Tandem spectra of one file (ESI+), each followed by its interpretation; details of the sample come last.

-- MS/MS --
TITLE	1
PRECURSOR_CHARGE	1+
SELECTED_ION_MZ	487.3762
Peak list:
95.0859 (I=2) = C7H11+
97.0649 (I=2) = C6H9O+
109.1013 (I=1) = C8H13+
111.0953 (I=1)
111.1384 (I=1)
121.0618 (I=2) = C6H10NaO+
123.0416 (I=17) = C5H8NaO2+
123.0805 (I=2) = C8H11O+
137.0575 (I=7) = C6H10NaO2+
179.0680 (I=1) = C8H12NaO3+
181.0832 (I=2) = C8H14NaO3+
195.0979 (I=2)
197.0791 (I=6) = C8H14NaO4+
209.0787 (I=16) = C9H14NaO4+
211.0944 (I=2) = C9H16NaO4+
221.1116 (I=2)
223.0942 (I=4) = C10H16NaO4+
251.1250 (I=2) = C12H20NaO4+
255.1213 (I=2)
265.1058 (I=2)
267.1197 (I=1)
283.1145 (I=4)
297.1305 (I=3)
325.1219 (I=2)
325.1608 (I=2)
357.1515 (I=3)
487.3748 (I=100) = C29H52NaO4+ (precursor)
-> Composition C29H52NaO4+; not identified further. Another ion of the same compound would help confirm this. Eluted at 709 s.

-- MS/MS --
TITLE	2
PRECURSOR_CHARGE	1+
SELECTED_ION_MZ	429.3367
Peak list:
79.0545 (I=16) = C6H7+
81.0701 (I=32) = C6H9+
83.0859 (I=7) = C6H11+
91.0543 (I=18) = C7H7+
93.0699 (I=22) = C7H9+
95.0493 (I=7) = C6H7O+
95.0856 (I=35) = C7H11+
97.1012 (I=7) = C7H13+
105.0700 (I=24) = C8H9+
107.0855 (I=16) = C8H11+
109.1014 (I=17) = C8H13+
117.0698 (I=20) = C9H9+
119.0856 (I=20) = C9H11+
121.0646 (I=7) = C8H9O+
121.1012 (I=12) = C9H13+
123.0429 (I=27)
129.0698 (I=21) = C10H9+
131.0856 (I=32) = C10H11+
133.0649 (I=8) = C9H9O+
133.1013 (I=14) = C10H13+
135.0804 (I=7) = C9H11O+
135.1165 (I=8) = C10H15+
137.0578 (I=7)
143.0856 (I=27) = C11H11+
145.1013 (I=26) = C11H13+
147.0800 (I=8) = C10H11O+
157.1012 (I=16) = C12H13+
159.0808 (I=7) = C11H11O+
159.1170 (I=15) = C12H15+
171.1168 (I=13) = C13H15+
209.0787 (I=8)
223.0937 (I=8)
339.3053 (I=8) = C25H39+
367.2998 (I=28) = C26H39O+
385.3103 (I=25) = C26H41O2+
429.3369 (I=100) = C28H45O3+ (precursor)
-> Composition C28H45O3+; not identified further. Eluted at 695 s.

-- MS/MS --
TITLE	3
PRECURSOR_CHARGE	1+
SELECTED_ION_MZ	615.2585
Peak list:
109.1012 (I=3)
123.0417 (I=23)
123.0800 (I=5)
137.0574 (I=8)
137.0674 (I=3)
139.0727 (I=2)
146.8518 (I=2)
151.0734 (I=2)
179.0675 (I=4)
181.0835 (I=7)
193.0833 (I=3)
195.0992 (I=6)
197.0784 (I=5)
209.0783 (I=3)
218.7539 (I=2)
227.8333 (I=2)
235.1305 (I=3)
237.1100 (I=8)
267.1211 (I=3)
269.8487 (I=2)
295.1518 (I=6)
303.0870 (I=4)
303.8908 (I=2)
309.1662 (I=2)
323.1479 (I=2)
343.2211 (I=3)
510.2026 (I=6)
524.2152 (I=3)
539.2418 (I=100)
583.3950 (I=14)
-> Not annotated. Eluted at 678 s.

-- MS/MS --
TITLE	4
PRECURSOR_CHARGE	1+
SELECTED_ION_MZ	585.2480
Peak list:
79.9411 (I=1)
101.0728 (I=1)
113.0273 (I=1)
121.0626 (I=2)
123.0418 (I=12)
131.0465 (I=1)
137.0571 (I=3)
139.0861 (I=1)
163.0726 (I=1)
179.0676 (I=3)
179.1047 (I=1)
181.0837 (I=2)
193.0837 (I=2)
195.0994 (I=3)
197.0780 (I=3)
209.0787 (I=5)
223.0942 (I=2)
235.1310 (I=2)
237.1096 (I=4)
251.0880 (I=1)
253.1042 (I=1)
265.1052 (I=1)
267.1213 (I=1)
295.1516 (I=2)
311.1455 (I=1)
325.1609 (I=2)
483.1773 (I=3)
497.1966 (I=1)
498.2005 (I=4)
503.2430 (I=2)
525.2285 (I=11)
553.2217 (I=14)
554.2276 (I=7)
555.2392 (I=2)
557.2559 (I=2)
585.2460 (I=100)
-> Unassigned. Eluted at 705 s.

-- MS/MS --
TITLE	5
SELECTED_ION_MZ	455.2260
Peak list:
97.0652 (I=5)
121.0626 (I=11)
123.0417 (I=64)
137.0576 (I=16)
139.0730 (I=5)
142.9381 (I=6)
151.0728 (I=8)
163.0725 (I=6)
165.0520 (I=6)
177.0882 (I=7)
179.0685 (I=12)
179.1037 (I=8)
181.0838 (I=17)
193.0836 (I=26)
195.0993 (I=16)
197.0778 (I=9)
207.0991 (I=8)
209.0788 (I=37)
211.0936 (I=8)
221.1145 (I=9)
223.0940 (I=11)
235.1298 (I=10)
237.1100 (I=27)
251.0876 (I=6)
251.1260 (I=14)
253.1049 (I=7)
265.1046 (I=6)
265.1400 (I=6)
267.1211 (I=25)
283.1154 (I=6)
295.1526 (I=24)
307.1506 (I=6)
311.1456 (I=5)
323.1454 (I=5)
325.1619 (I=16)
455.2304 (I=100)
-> No confident match or formula. Eluted at 730 s.

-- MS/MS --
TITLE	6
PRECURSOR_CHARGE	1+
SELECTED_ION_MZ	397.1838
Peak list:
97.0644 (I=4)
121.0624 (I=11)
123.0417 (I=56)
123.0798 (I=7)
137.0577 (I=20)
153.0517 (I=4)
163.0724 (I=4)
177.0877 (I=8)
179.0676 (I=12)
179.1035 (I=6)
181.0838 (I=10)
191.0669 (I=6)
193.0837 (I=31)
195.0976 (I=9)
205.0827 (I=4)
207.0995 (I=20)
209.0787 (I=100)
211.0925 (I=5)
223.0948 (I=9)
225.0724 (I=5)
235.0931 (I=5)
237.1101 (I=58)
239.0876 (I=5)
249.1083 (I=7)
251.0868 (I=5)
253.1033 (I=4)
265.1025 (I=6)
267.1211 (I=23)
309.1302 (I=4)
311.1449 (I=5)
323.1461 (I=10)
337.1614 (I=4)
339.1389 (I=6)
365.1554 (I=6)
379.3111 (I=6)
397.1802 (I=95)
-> No annotation. Eluted at 712 s.

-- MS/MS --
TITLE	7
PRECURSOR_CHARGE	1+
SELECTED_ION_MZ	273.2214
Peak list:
83.0857 (I=14) = C6H11+
93.0701 (I=3)
95.0857 (I=7) = C7H11+
109.1011 (I=2)
121.1013 (I=5) = C9H13+
123.0807 (I=4)
125.1326 (I=30) = C9H17+
149.0963 (I=100) = C10H13O+
273.2216 (I=74) = C19H29O+ (precursor)
-> Composition C19H29O+; not identified further. Eluted at 670 s.

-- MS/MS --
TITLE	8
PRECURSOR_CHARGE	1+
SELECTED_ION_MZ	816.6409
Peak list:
83.0856 (I=4) = C6H11+
85.1014 (I=20) = C6H13+
87.0443 (I=13) = C4H7O2+
89.0599 (I=100) = C4H9O2+
97.1013 (I=7) = C7H13+
99.1165 (I=3)
111.1168 (I=4)
117.0910 (I=10) = C6H13O2+
131.0705 (I=5) = C6H11O3+
133.0860 (I=51) = C6H13O3+
141.0269 (I=2)
148.1486 (I=2)
148.9183 (I=3)
177.1124 (I=19) = C8H17O4+
221.1382 (I=3)
341.3404 (I=4)
816.6407 (I=5) = C42H90NO13+ (precursor)
-> Ion C42H90NO13+, likely [M+NH4]+ of C42H86O13; structure open. Class: Organooxygen compounds. Eluted at 748 s.
Possible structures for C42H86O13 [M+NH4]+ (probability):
CCCCCCCCCCCCCCCCCCOCCOCCOCCOCCOCCOCCOCCOCCOCCOCCOCCOCCO 0.49
not listed 0.51

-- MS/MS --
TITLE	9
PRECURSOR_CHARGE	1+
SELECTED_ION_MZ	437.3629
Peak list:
81.0701 (I=15) = C6H9+
83.0857 (I=6) = C6H11+
93.0700 (I=6) = C7H9+
95.0856 (I=15) = C7H11+
97.0648 (I=4)
97.1012 (I=5) = C7H13+
99.0805 (I=14) = C6H11O+
105.0699 (I=8) = C8H9+
107.0855 (I=5) = C8H11+
109.0649 (I=10) = C7H9O+
109.1013 (I=9) = C8H13+
119.0856 (I=10) = C9H11+
121.0646 (I=3)
121.1012 (I=4) = C9H13+
123.0416 (I=3)
123.1169 (I=4) = C9H15+
133.1012 (I=6) = C10H13+
135.0803 (I=3)
135.1168 (I=5) = C10H15+
145.1011 (I=4) = C11H13+
147.1170 (I=5) = C11H15+
159.1168 (I=3)
161.1328 (I=8) = C12H17+
163.1117 (I=3)
165.1275 (I=47) = C11H17O+
175.1480 (I=6) = C13H19+
177.1276 (I=5) = C12H17O+
293.2840 (I=13) = C20H37O+
303.2682 (I=4) = C21H35O+
321.2790 (I=3)
363.2908 (I=4)
373.3468 (I=29) = C26H45O+
383.3311 (I=4) = C27H43O+
391.3576 (I=3)
401.3418 (I=97) = C27H45O2+
419.3522 (I=100) = C27H47O3+
-> Composition C27H49O4+; not identified further. Eluted at 684 s.

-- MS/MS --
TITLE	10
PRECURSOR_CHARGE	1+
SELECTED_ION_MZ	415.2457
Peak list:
83.0106 (I=20) = C2H4NaO2+
83.0857 (I=3) = C6H11+
93.0699 (I=4) = C7H9+
95.0856 (I=10) = C7H11+
107.0857 (I=5) = C8H11+
109.1011 (I=5) = C8H13+
119.0855 (I=9) = C9H11+
121.1012 (I=4) = C9H13+
123.0417 (I=47) = C5H8NaO2+
123.1171 (I=4) = C9H15+
125.1324 (I=7) = C9H17+
135.0803 (I=4) = C9H11O+
137.0572 (I=14) = C6H10NaO2+
149.0963 (I=13) = C10H13O+
160.0761 (I=4)
165.0520 (I=4) = C7H10NaO3+
179.0675 (I=6) = C8H12NaO3+
181.0846 (I=7) = C8H14NaO3+
193.0834 (I=13) = C9H14NaO3+
195.0995 (I=5) = C9H16NaO3+
197.0784 (I=14) = C8H14NaO4+
207.0991 (I=10) = C10H16NaO3+
209.0782 (I=19) = C9H14NaO4+
211.0949 (I=7) = C9H16NaO4+
223.0943 (I=5) = C10H16NaO4+
237.1099 (I=6) = C11H18NaO4+
255.1204 (I=9) = C11H20NaO5+
267.1206 (I=16) = C12H20NaO5+
273.2216 (I=15) = C19H29O+
285.1317 (I=3)
295.1521 (I=3) = C14H24NaO5+
311.1465 (I=4)
313.2136 (I=6) = C19H30NaO2+
341.1568 (I=6)
397.3109 (I=11)
415.2452 (I=100) = C23H36NaO5+ (precursor)
-> Ion C23H36NaO5+, likely [M+Na]+ of C23H36O5; structure open. Eluted at 671 s.
Possible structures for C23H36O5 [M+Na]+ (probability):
CC=C1C2C(OC(C)=O)OC(OC(C)=O)C2CCC1C1(C)CCCC(C)(C)C1 0.11
not listed 0.89

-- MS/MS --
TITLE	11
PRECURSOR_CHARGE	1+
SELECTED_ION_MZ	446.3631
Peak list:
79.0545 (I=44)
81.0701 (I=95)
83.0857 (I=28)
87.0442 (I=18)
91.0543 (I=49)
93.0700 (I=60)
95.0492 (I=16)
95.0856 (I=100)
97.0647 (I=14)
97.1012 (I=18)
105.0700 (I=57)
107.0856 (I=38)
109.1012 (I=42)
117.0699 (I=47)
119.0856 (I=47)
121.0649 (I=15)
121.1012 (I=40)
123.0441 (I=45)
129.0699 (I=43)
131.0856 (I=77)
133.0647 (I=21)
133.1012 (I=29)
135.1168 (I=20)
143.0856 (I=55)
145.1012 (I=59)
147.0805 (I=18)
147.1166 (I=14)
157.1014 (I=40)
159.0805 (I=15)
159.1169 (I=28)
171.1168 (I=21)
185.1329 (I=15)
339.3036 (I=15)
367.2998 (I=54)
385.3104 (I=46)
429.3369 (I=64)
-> No confident match or formula. Eluted at 695 s.

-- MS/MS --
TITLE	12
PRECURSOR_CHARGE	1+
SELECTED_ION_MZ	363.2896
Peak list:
81.0701 (I=4) = C6H9+
83.0858 (I=2) = C6H11+
93.0699 (I=2) = C7H9+
95.0856 (I=6) = C7H11+
97.0649 (I=2) = C6H9O+
105.0698 (I=1) = C8H9+
107.0857 (I=4) = C8H11+
109.0650 (I=3) = C7H9O+
109.1013 (I=3) = C8H13+
111.0806 (I=2) = C7H11O+
119.0857 (I=3) = C9H11+
121.1012 (I=4) = C9H13+
123.0805 (I=27) = C8H11O+
123.1168 (I=2) = C9H15+
133.1014 (I=3) = C10H13+
135.0802 (I=1) = C9H11O+
135.1169 (I=2) = C10H15+
137.0962 (I=4) = C9H13O+
145.1012 (I=1)
147.1169 (I=3) = C11H15+
149.1326 (I=3) = C11H17+
151.1120 (I=8) = C10H15O+
159.1166 (I=1)
161.1325 (I=1) = C12H17+
165.1276 (I=2) = C11H17O+
167.1433 (I=1) = C11H19O+
179.1431 (I=21) = C12H19O+
233.1901 (I=1)
263.2011 (I=1) = C17H27O2+
275.2000 (I=3) = C18H27O2+
289.2523 (I=2) = C20H33O+
295.2271 (I=1)
303.2685 (I=1)
307.2269 (I=11) = C19H31O3+
331.2633 (I=9) = C22H35O2+
363.2897 (I=100) = C23H39O3+ (precursor)
-> Composition C23H39O3+; not identified further. Class: Fatty Acyls. Eluted at 670 s.

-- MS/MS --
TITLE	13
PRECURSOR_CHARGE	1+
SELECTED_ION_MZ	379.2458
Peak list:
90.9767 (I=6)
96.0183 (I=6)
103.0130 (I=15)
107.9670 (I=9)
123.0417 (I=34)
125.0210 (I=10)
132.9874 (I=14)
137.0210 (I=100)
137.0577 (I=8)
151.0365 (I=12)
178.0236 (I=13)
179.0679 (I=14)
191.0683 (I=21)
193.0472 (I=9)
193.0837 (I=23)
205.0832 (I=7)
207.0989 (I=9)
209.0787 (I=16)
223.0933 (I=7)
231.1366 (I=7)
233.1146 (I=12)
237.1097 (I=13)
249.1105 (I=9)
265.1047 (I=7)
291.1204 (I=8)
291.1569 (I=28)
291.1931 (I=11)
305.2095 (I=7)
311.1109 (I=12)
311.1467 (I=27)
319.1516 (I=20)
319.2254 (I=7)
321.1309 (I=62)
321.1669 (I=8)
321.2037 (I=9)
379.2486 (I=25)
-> Unknown. Eluted at 686 s.

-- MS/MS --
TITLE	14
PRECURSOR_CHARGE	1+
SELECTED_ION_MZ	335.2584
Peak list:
81.0700 (I=5) = C6H9+
93.0699 (I=3)
95.0856 (I=8) = C7H11+
97.0651 (I=2)
107.0856 (I=3)
109.0648 (I=4) = C7H9O+
109.1014 (I=3)
119.0857 (I=2)
121.1012 (I=3) = C9H13+
123.0413 (I=2)
123.0806 (I=7) = C8H11O+
123.1172 (I=3)
133.1011 (I=3)
137.0961 (I=3)
139.1122 (I=3)
147.1172 (I=2)
149.1328 (I=2)
151.1119 (I=84) = C10H15O+
165.1276 (I=4) = C11H17O+
179.1432 (I=9) = C12H19O+
205.0835 (I=2)
261.2218 (I=2)
277.1411 (I=8)
277.1769 (I=3)
279.1953 (I=3)
303.2319 (I=11) = C20H31O2+
335.2577 (I=100) = C21H35O3+ (precursor)
-> Composition C21H35O3+; not identified further. Eluted at 683 s.

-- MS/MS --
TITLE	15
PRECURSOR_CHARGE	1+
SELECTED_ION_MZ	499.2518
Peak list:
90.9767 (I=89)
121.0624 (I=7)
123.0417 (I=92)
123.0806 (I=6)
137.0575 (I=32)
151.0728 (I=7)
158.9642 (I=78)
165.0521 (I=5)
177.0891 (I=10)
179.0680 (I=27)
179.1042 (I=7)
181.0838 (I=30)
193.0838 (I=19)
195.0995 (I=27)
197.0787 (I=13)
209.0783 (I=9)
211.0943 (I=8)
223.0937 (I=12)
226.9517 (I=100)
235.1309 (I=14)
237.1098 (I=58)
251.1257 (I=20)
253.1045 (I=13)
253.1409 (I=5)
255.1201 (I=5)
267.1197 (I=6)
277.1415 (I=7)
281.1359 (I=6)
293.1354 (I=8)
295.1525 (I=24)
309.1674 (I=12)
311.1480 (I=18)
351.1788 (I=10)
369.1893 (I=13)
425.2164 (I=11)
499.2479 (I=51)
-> Unknown. Eluted at 707 s.

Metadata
Species named by the depositors: Coral
Instrument: Q Exactive
Project: Coral Organelles
